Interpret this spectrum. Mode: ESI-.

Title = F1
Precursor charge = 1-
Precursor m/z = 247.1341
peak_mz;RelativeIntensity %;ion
55.0830;0.50;
83.0505;0.90;C5H7O-
97.0296;0.70;C5H5O2-
97.0658;0.50;C6H9O-
131.0869;3.30;C10H11-
133.1023;0.90;C10H13-
149.0973;1.10;C10H13O-
183.1173;0.60;C14H15-
185.1340;3.70;C14H17-
201.1282;1.60;C14H17O-
203.1443;2.30;C14H19O-
229.1235;1.80;C15H17O2-
245.1167;1.00;
247.1339;100.00;C15H19O3- precursor
Result: Composition C15H19O3-; not identified further. Likely class: Prenol lipids. Confidence 1.00. CE 27.5.

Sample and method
Organism listed for the study: Schisandra chinensis
Instrument: Q Exactive
Title: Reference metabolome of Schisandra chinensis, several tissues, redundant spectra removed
